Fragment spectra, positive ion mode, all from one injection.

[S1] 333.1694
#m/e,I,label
149.095,3,C10H13O+ loss of C9H12O4
175.111,3,C12H15O+ loss of C7H10O4
177.089,4,
189.091,3,C12H13O2+ loss of C7H12O3
213.127,4,C15H17O+ loss of C4H8O4
227.141,5,C16H19O+ loss of C3H6O4
231.100,3,C14H15O3+ loss of C5H10O2
231.137,5,C15H19O2+ loss of C4H6O3
241.122,4,C16H17O2+ loss of C3H8O3
241.157,3,C17H21O+ loss of C2H4O4
245.115,4,
245.151,5,
255.137,6,C17H19O2+ loss of C2H6O3
259.132,5,C16H19O3+ loss of C3H6O2
259.168,4,C17H23O2+ loss of C2H2O3
269.153,9,C18H21O2+ loss of CH2O2 + H2O
271.167,5,
273.110,5,C16H17O4+ loss of C3H8O
273.146,8,
287.123,4,
287.163,17,C18H23O3+ loss of CH2O2
287.198,4,
297.146,6,C19H21O3+ loss of 2 H2O
301.143,4,C18H21O4+ loss of CH4O
315.122,5,
315.158,22,C19H23O4+ loss of H2O
315.193,8,
333.167,100,C19H25O5+ (precursor)
Assignment: Composition C19H25O5+; not identified further. (p = 1.00). Retention 401 s.

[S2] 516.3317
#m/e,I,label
266.174,20,C15H24NO3+
416.277,4,C25H38NO4+ loss of C5H8O2
480.309,1,
498.319,45,C30H44NO5+ loss of H2O
516.329,100,C30H46NO6+ (precursor)
Assignment: Composition C30H46NO6+; not identified further. (p = 1.00). Retention 404 s.

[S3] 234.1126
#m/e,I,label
56.049,3,
74.023,4,C2H4NO2+ loss of C11H12O
100.039,12,C4H6NO2+ loss of C9H10O
135.080,36,C9H11O+ loss of C4H5NO2
145.064,5,C10H9O+ loss of C3H7NO2
145.101,10,C11H13+ loss of C2H3NO3
147.080,21,C10H11O+ loss of C3H5NO2
155.085,7,C12H11+ loss of CH5NO3
161.096,35,C11H13O+ loss of C2H3NO2
173.096,100,C12H13O+ loss of CH3NO2
190.041,6,
214.041,6,
222.046,7,
234.113,86,C13H16NO3+ (precursor)
Assignment: C13H16NO3+; most likely C13H15NO3 as [M+H]+. No structure assigned. (p = 0.87). Retention 420 s.

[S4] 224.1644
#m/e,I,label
164.106,3,C10H14NO+ loss of C3H8O
206.153,33,C13H20NO+ loss of H2O
224.164,100,C13H22NO2+ (precursor)
Assignment: C13H22NO2+; most likely C13H21NO2 as [M+H]+. No structure assigned. (p = 0.87). Retention 423 s.

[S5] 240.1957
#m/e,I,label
81.069,7,C6H9+ loss of C8H17NO2
83.085,5,C6H11+ loss of C8H15NO2
95.085,15,C7H11+ loss of C7H15NO2
97.064,3,C6H9O+ loss of C8H17NO
97.100,4,C7H13+ loss of C7H13NO2
107.085,3,C8H11+ loss of C6H15NO2
109.100,7,C8H13+ loss of C6H13NO2
121.100,10,C9H13+ loss of C5H13NO2
135.116,5,C10H15+ loss of C4H11NO2
138.127,9,C9H16N+ loss of C5H10O2
152.142,4,C10H18N+ loss of C4H8O2
166.021,4,
177.163,19,C13H21+ loss of CH5NO2
187.147,5,C14H19+ loss of 2 H2O + NH3
194.190,41,C13H24N+ loss of CH2O2
195.173,11,C13H23O+ loss of CH3NO
212.200,12,C13H26NO+ loss of CO
222.184,6,C14H24NO+ loss of H2O
223.167,3,
225.125,3,
237.069,5,
240.195,100,C14H26NO2+ (precursor)
Assignment: Composition C14H26NO2+; not identified further. (p = 1.00). Retention 424 s.
Chance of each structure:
0.11 14-amino-14-oxotetradecanoic acid, NC(=O)CCCCCCCCCCCCC(=O)O as [M+H-H2O]+ (in silico)
0.09 azacyclopentadecane-2,15-dione, O=C1CCCCCCCCCCCCC(=O)N1 as [M+H]+
0.05 13-cyanotridecanoic acid, N#CCCCCCCCCCCCCC(=O)O as [M+H]+
0.75 something else

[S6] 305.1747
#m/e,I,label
151.075,7,C9H11O2+ loss of C9H14O2
159.116,8,C12H15+ loss of C6H10O4
161.095,9,C11H13O+ loss of C7H12O3
177.091,7,C11H13O2+ loss of C7H12O2
185.095,7,C13H13O+ loss of C5H12O3
189.127,9,C13H17O+ loss of C5H8O3
201.126,9,C14H17O+ loss of C4H8O3
203.106,10,C13H15O2+ loss of C5H10O2
205.122,8,C13H17O2+ loss of C5H8O2
217.085,7,C13H13O3+ loss of C5H12O
217.119,11,
227.105,10,C15H15O2+ loss of C3H10O2
227.142,12,C16H19O+ loss of C2H6O3
231.100,9,C14H15O3+ loss of C4H10O
231.138,8,C15H19O2+ loss of C3H6O2
241.122,7,C16H17O2+ loss of C2H8O2
241.158,14,C17H21O+ loss of CH2O2 + H2O
245.115,17,
245.152,24,C16H21O2+ loss of C2H4O2
247.132,9,C15H19O3+ loss of C3H6O
259.131,18,
259.168,29,C17H23O2+ loss of CH2O2
269.152,13,C18H21O2+ loss of 2 H2O
273.110,10,
273.148,13,C17H21O3+ loss of CH4O
287.127,13,
287.163,47,C18H23O3+ loss of H2O
305.175,100,C18H25O4+ (precursor)
Assignment: Composition C18H25O4+; not identified further. (p = 1.00). Retention 431 s.

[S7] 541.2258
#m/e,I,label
109.064,1,
125.096,1,
127.074,1,
137.095,2,C9H13O+
147.079,2,C10H11O+
165.089,1,
169.046,4,C6H10NaO4+
177.090,2,C11H13O2+
179.068,1,C8H12NaO3+
183.062,8,C7H12NaO4+
185.080,2,C9H13O4+
197.078,7,C8H14NaO4+
203.106,1,
205.121,2,C13H17O2+
207.901,1,
213.110,4,C11H17O4+
222.782,1,
233.152,2,C15H21O2+
261.068,1,
283.914,1,
367.135,31,C16H24NaO8+ loss of C8H14O4
373.183,2,C18H29O8+ loss of C6H9NaO4
381.150,35,C17H26NaO8+ loss of C7H12O4
395.166,32,C18H28NaO8+ loss of C6H10O4
479.236,2,
497.246,2,
523.225,2,
541.221,100,C24H38NaO12+ (precursor)
Assignment: C24H38NaO12+; most likely C24H38O12 as [M+Na]+. No structure assigned. (p = 0.96). Retention 432 s.

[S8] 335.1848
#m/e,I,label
133.101,4,C10H13+
149.096,2,C10H13O+ loss of C9H14O4
151.075,3,C9H11O2+ loss of C10H16O3
161.096,3,C11H13O+ loss of C8H14O4
177.090,3,C11H13O2+ loss of C8H14O3
179.106,3,C11H15O2+ loss of C8H12O3
207.137,3,C13H19O2+ loss of C6H8O3
215.106,3,C14H15O2+ loss of C5H12O3
215.143,4,C15H19O+ loss of C4H8O4
233.117,3,C14H17O3+ loss of C5H10O2
243.137,5,C16H19O2+ loss of C3H8O3
257.117,4,C16H17O3+ loss of C3H10O2
257.154,4,
261.148,3,C16H21O3+ loss of C3H6O2
271.168,5,C18H23O2+ loss of CH2O2 + H2O
271.206,5,
275.125,5,
275.161,5,
285.149,4,
289.179,6,C18H25O3+ loss of CH2O2
299.164,5,C19H23O3+ loss of 2 H2O
299.200,3,
303.124,3,
303.158,29,C18H23O4+ loss of CH4O
317.140,3,
317.175,11,
317.211,2,
335.183,100,C19H27O5+ (precursor)
Assignment: Composition C19H27O5+; not identified further. (p = 0.99). Retention 439 s.

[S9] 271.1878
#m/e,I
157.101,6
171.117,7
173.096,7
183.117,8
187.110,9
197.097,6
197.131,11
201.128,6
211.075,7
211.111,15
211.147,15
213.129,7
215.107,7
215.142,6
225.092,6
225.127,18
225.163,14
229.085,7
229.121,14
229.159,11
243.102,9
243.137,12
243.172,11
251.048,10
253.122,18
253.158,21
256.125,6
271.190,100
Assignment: No annotation. Retention 440 s.

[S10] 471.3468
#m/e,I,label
107.085,52,C8H11+
109.065,36,C7H9O+
109.101,45,C8H13+
119.085,43,C9H11+
121.101,38,C9H13+
125.096,35,C8H13O+
133.101,41,C10H13+
135.117,36,C10H15+
145.101,48,C11H13+
147.117,31,C11H15+
149.096,44,C10H13O+
159.117,41,C12H15+
161.096,36,C11H13O+
161.132,68,C12H17+
163.112,46,C11H15O+
173.133,33,C13H17+
187.147,80,C14H19+
189.091,34,C12H13O2+
189.163,56,C14H21+
201.163,100,C15H21+
203.179,38,C15H23+
215.179,31,C16H23+
219.174,94,C15H23O+
247.169,35,C16H23O2+
261.185,35,
327.231,40,C22H31O2+ loss of C8H16O2
407.330,61,C29H43O+ loss of CH2O2 + H2O
453.223,42,
Assignment: C30H47O4+; most likely C30H46O4 as [M+H]+. No structure assigned. (p = 1.00). Retention 459 s.
Chance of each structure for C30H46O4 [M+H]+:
0.16 Gypsogenin, CC1(C)CCC2(C(=O)O)CCC3(C)C(=CCC4C5(C)CCC(O)C(C)(C=O)C5CCC43C)C2C1
0.05 Sculponeatic acid, CC1(C)C=C(CO)C2(C)C1CCC1(C)C2CC=C2C3C(O)C(C)(C)CCC3(C(=O)O)CCC21C
0.05 Lantanolic acid, CC1(C)CCC2(C(=O)O)CCC3(C)C(=CCC4C56CCC(O)(OC5)C(C)(C)C6CCC43C)C2C1
0.05 Virgatic acid, CC1(C)CCC2(C(=O)O)CCC3(C)C(=CCC4C5(C)C(=O)CC(O)C(C)(C)C5CCC43C)C2C1
0.04 3-Oxopomolic acid, CC1CCC2(C(=O)O)CCC3(C)C(=CCC4C5(C)CCC(=O)C(C)(C)C5CCC43C)C2C1(C)O
0.65 something else

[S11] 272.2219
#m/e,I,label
219.746,19,
226.129,20,
226.165,19,
254.211,100,C15H28NO2+ loss of H2O
257.128,21,
269.031,18,
Assignment: Composition C15H30NO3+; not identified further. (p = 0.98). Retention 460 s.

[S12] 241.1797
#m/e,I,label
58.065,11,
81.069,5,C6H9+ loss of C8H16O3
123.116,17,C9H15+ loss of C5H10O3
140.143,5,
171.116,4,
181.085,4,
181.100,5,
185.096,5,
195.116,6,
197.095,4,
197.131,5,
199.074,3,
199.111,9,
209.153,100,C13H21O2+ loss of CH4O
213.089,5,
213.127,11,
213.163,3,
223.051,5,
223.074,4,
223.112,5,
223.148,4,
Assignment: Composition C14H25O3+; not identified further. (p = 0.95). Retention 464 s.

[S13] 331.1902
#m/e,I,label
109.101,6,C8H13+
111.116,4,C8H15+
159.079,6,C11H11O+ loss of C9H16O3
189.090,4,C12H13O2+ loss of C8H14O2
203.070,4,C12H11O3+ loss of C8H16O
203.106,4,C13H15O2+ loss of C7H12O2
211.111,5,C15H15O+ loss of C5H12O3
215.105,5,C14H15O2+ loss of C6H12O2
225.126,4,C16H17O+ loss of C4H10O3
225.162,4,C17H21+ loss of C3H6O4
229.121,7,C15H17O2+ loss of C5H10O2
239.142,4,C17H19O+ loss of C3H8O3
243.137,4,C16H19O2+ loss of C4H8O2
253.158,5,C18H21O+ loss of C2H6O3
257.116,4,C16H17O3+ loss of C4H10O
257.152,6,C17H21O2+ loss of C3H6O2
267.173,6,C19H23O+ loss of CH2O2 + H2O
269.188,5,C19H25O+ loss of CH2O3
271.129,8,
271.168,11,C18H23O2+ loss of C2H4O2
285.146,7,
285.184,15,C19H25O2+ loss of CH2O2
289.119,7,
295.167,6,C20H23O2+ loss of 2 H2O
299.162,4,
313.142,7,
313.178,23,C20H25O3+ loss of H2O
331.188,100,C20H27O4+ (precursor)
Assignment: Ion formula probably C20H27O4+. (p = 0.79). Retention 466 s.

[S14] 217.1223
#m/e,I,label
111.043,10,C6H7O2+ loss of C8H10
119.085,2,C9H11+ loss of C5H6O2
131.085,1,C10H11+ loss of C4H6O2
133.065,2,C9H9O+ loss of C5H8O
135.081,2,C9H11O+ loss of C5H6O
143.085,3,C11H11+ loss of C3H6O2
145.101,2,C11H13+ loss of C3H4O2
147.081,2,C10H11O+ loss of C4H6O
147.117,1,C11H15+ loss of C3H2O2
157.040,3,
157.101,18,C12H13+ loss of C2H4O2
159.080,3,C11H11O+ loss of C3H6O
159.117,2,C12H15+ loss of C2H2O2
161.059,2,C10H9O2+ loss of C4H8
161.095,4,C11H13O+ loss of C3H4O
171.080,2,C12H11O+ loss of C2H6O
171.116,17,C13H15+ loss of CH2O2
173.096,2,
173.132,4,C13H17+ loss of CO2
175.074,4,C11H11O2+ loss of C3H6
175.111,9,C12H15O+ loss of C2H2O
189.091,6,C12H13O2+ loss of C2H4
189.127,14,C13H17O+ loss of CO
199.075,5,
199.111,16,C14H15O+ loss of H2O
199.149,2,
202.078,2,
217.122,100,C14H17O2+ (precursor)
Assignment: Composition C14H17O2+; not identified further. (p = 0.99). Retention 468 s.

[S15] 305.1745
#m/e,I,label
135.080,7,C9H11O+ loss of C9H14O3
151.075,14,C9H11O2+ loss of C9H14O2
161.132,6,C12H17+ loss of C6H8O4
165.091,8,C10H13O2+ loss of C8H12O2
185.132,7,C14H17+ loss of C4H8O4
189.127,8,C13H17O+ loss of C5H8O3
201.127,7,C14H17O+ loss of C4H8O3
203.106,8,C13H15O2+ loss of C5H10O2
203.142,9,C14H19O+ loss of C4H6O3
207.137,15,C13H19O2+ loss of C5H6O2
217.085,7,C13H13O3+ loss of C5H12O
217.120,10,
221.154,7,C14H21O2+ loss of C4H4O2
231.101,8,C14H15O3+ loss of C4H10O
231.137,13,C15H19O2+ loss of C3H6O2
241.158,10,C17H21O+ loss of CH2O2 + H2O
245.114,15,
245.152,21,C16H21O2+ loss of C2H4O2
247.131,10,C15H19O3+ loss of C3H6O
259.132,8,C16H19O3+ loss of C2H6O
259.168,23,C17H23O2+ loss of CH2O2
269.152,8,C18H21O2+ loss of 2 H2O
273.113,7,
273.148,8,C17H21O3+ loss of CH4O
287.125,16,
287.163,38,C18H23O3+ loss of H2O
287.199,11,
305.175,100,C18H25O4+ (precursor)
Assignment: Composition C18H25O4+; not identified further. (p = 1.00). Retention 473 s.

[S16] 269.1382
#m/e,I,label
149.096,6,C10H13O+ loss of C4H8O4
157.101,6,C12H13+ loss of C2H8O5
159.080,7,C11H11O+ loss of C3H10O4
167.106,8,C10H15O2+ loss of C4H6O3
177.090,8,C11H13O2+ loss of C3H8O3
183.116,6,
185.132,6,
195.101,100,C11H15O3+ loss of C3H6O2
197.132,5,
199.111,8,
205.085,6,C12H13O3+ loss of C2H8O2
209.096,6,
209.116,17,C12H17O3+ loss of C2H4O2
209.132,12,
211.111,5,
213.127,5,
223.111,7,
223.149,14,
225.126,6,
227.106,10,
227.141,14,
237.068,5,
237.111,42,C13H17O4+ loss of CH4O
241.121,12,
241.157,13,
251.107,8,
251.144,16,
263.048,6,
Assignment: Composition C14H21O5+; not identified further. (p = 0.92). Retention 474 s.
Chance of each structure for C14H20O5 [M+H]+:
0.14 CCCc1oc(CCC(=O)OC)c(C(=O)OC)c1C
0.10 COC(=O)CCc1oc(CCC(=O)OC)c(C)c1C
0.10 COC(=O)CC=CCC1C(=O)CCC1CC(=O)OC
0.06 methyl 5-[5-(3-methoxy-3-oxopropyl)furan-2-yl]pentanoate, COC(=O)CCCCc1ccc(CCC(=O)OC)o1
0.60 something else

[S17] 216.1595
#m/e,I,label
57.070,30,C4H9+ loss of C7H13NO3
71.085,90,C5H11+ loss of C6H11NO3
104.034,100,C3H6NO3+ loss of C8H16
216.160,85,C11H22NO3+ (precursor)
Assignment: C11H22NO3+; most likely C11H21NO3 as [M+H]+. No structure assigned. (p = 0.90). Retention 488 s.

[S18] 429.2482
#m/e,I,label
83.085,9,C6H11+
93.069,3,
97.101,41,C7H13+
107.085,15,C8H11+
125.095,100,C8H13O+
135.080,14,C9H11O+
143.106,8,C8H15O2+
153.090,19,C9H13O2+
157.122,8,C9H17O2+
171.101,17,C9H15O3+
189.111,48,C9H17O4+
203.127,42,C10H19O4+
227.127,14,C12H19O4+
429.243,23,C22H37O8+ (precursor)
Assignment: Composition C22H37O8+; not identified further. (p = 1.00). Retention 490 s.

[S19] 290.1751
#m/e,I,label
71.085,2,
132.044,13,C8H6NO+ loss of C9H18O2
178.049,61,C9H8NO3+ loss of C8H16
290.174,100,C17H24NO3+ (precursor)
Assignment: Composition C17H24NO3+; not identified further. (p = 0.95). Retention 492 s.

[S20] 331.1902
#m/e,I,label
98.984,8,
133.101,5,C10H13+ loss of C10H14O4
147.080,5,C10H11O+ loss of C10H16O3
189.090,4,C12H13O2+ loss of C8H14O2
203.107,5,C13H15O2+ loss of C7H12O2
204.114,5,C13H16O2+•
211.111,4,C15H15O+ loss of C5H12O3
217.122,5,C14H17O2+ loss of C6H10O2
225.126,5,C16H17O+ loss of C4H10O3
227.182,5,
229.121,6,C15H17O2+ loss of C5H10O2
243.136,5,C16H19O2+ loss of C4H8O2
253.122,6,C17H17O2+ loss of C3H10O2
253.158,5,C18H21O+ loss of C2H6O3
255.136,5,
257.116,5,C16H17O3+ loss of C4H10O
257.152,6,C17H21O2+ loss of C3H6O2
267.174,5,
271.132,7,C17H19O3+ loss of C3H8O
271.168,13,C18H23O2+ loss of C2H4O2
285.184,17,C19H25O2+ loss of CH2O2
295.169,7,C20H23O2+ loss of 2 H2O
299.126,4,
299.163,7,C19H23O3+ loss of CH4O
313.144,6,
313.178,27,C20H25O3+ loss of H2O
313.214,4,
331.189,100,C20H27O4+ (precursor)
Assignment: Composition C20H27O4+; not identified further. (p = 0.99). Retention 501 s.

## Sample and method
Source given for the study: environmental samples
MS platform: LTQ Orbitrap Elite
Study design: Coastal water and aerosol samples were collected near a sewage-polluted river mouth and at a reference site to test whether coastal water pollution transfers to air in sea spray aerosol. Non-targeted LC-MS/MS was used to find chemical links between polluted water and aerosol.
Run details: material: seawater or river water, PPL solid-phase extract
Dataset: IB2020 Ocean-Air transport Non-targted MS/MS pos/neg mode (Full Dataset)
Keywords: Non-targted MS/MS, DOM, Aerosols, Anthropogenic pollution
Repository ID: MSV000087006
